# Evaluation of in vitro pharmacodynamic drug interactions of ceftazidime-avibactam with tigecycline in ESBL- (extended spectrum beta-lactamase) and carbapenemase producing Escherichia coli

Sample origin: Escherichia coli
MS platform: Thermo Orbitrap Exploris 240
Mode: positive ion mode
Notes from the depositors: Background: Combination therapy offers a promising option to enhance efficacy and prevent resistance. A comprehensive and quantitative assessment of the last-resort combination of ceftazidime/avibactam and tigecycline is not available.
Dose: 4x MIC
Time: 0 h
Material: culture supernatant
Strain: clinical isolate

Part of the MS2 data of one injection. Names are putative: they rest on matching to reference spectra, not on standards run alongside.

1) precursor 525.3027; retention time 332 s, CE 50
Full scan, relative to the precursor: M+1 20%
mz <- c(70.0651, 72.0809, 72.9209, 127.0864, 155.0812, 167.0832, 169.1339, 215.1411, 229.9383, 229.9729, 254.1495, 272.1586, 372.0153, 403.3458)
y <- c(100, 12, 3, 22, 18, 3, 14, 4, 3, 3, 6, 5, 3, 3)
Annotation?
Ion formula C24H41N6O7+; adduct and structure open.
Peaks:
  254.1495 C12H20N3O3+
  169.1339 C9H17N2O+
  155.0812 C7H11N2O2+
  127.0864 C6H11N2O+
  72.0809 C4H10N+
  70.0651 C4H8N+

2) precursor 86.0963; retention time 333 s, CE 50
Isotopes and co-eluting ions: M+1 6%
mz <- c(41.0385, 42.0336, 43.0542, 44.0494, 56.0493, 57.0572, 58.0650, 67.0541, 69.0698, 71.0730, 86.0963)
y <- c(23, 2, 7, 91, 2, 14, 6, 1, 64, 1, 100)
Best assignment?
Ion formula C5H12N+; adduct and structure open. Possibly formed in the source.
Peaks:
  86.0963 precursor
  69.0698 C5H9+ (loss of NH3)
  58.0650 C3H8N+ (loss of C2H4)
  44.0494 C2H6N+ (loss of C3H6)
  43.0542 C3H7+ (loss of C2H5N)
  41.0385 C3H5+ (loss of C2H7N)

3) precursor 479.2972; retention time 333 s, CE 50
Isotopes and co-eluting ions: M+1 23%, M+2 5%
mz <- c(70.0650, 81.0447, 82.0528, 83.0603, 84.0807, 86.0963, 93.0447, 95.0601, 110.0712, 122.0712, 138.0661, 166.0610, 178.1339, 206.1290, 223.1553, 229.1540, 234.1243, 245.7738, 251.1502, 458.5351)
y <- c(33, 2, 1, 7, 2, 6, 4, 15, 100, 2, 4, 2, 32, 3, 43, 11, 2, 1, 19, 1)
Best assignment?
Ion formula C23H39N6O5+; adduct and structure open. Likely class: Polypeptides.
Peaks:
  251.1502 C12H19N4O2+
  229.1540 C11H21N2O3+
  223.1553 C11H19N4O+
  178.1339 C10H16N3+
  110.0712 C5H8N3+
  95.0601 C5H7N2+
  86.0963 C5H12N+
  83.0603 C4H7N2+
  70.0650 C4H8N+

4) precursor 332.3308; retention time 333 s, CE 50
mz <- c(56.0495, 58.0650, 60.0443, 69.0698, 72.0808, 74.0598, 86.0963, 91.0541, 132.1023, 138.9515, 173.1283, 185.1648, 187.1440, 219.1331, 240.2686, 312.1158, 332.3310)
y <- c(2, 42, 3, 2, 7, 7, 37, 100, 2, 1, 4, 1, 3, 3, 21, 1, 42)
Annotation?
Benzyl-dimethyl-tetradecylammonium, CCCCCCCCCCCCCC[N+](C)(C)Cc1ccccc1 or a close isomer (C23H42N, [M]+).
Candidates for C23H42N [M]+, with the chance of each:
  Benzyl-dimethyl-tetradecylammonium, CCCCCCCCCCCCCC[N+](C)(C)Cc1ccccc1 (0.92)
  not listed (0.08)
Peaks:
  332.3310 precursor
  240.2686 C16H34N+ (loss of C7H8)
  91.0541 C7H7+
  86.0963 C5H12N+
  72.0808 C4H10N+
  58.0650 C3H8N+

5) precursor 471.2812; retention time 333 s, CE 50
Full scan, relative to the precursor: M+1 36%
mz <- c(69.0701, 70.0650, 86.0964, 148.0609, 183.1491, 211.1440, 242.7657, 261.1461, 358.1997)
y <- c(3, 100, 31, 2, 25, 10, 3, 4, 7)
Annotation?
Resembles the [M+H]+ spectrum of diprotin A (CCC(C)C(N)C(=O)N1CCCC1C(=O)NC(C(=O)O)C(C)CC, m/z 342.2387); the precursor differs by +C5H7NO3. 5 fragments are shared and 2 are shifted. That gives C22H38N4O7 ([M+H]+). The formula is firmer than the structure.
Peaks:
  211.1440 C11H19N2O2+
  183.1491 C10H19N2O+
  86.0964 C5H12N+
  70.0650 C4H8N+
  69.0701 C5H9+

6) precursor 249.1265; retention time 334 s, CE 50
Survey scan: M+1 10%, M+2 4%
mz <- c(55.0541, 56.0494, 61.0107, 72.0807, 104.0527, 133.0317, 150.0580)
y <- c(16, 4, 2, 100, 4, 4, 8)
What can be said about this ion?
C10H20N2O3S, [M+H]+, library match (level 2). SMILES CSCCC(NC(=O)C(N)C(C)C)C(=O)O.
Peaks:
  150.0580 C5H12NO2S+ (*NC(CCSC)C(=O)O)
  133.0317 C5H9O2S+ (*C(CCSC)C(=O)O)
  104.0527 C4H10NS+
  72.0807 C4H10N+ valine immonium
  56.0494 C3H6N+
  55.0541 C4H7+

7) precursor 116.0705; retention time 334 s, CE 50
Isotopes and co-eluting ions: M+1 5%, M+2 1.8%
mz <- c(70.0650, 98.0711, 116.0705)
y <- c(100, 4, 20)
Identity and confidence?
Proline, O=C(O)C1CCCN1; C5H9NO2, [M+H]+. No standard was run.
Candidates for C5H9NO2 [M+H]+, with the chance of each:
  Proline, O=C(O)C1CCCN1 (0.96)
  not listed (0.04)
Peaks:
  116.0705 precursor
  70.0650 C4H8N+ pyrrolinium (proline/pyrrolidine immonium)

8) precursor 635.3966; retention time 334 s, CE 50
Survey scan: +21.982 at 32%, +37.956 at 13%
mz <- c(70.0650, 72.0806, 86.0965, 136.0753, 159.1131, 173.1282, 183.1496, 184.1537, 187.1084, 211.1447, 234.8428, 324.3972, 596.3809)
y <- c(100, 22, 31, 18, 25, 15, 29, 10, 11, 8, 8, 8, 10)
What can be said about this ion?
Ion formula C28H55N6O10+; adduct and structure open. Another ion of the same compound would help confirm this.
Peaks:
  211.1447 C11H19N2O2+
  187.1084 C8H15N2O3+
  183.1496 C10H19N2O+
  173.1282 C8H17N2O2+
  159.1131 C7H15N2O2+
  136.0753 C8H10NO+
  86.0965 C5H12N+
  72.0806 C4H10N+
  70.0650 C4H8N+
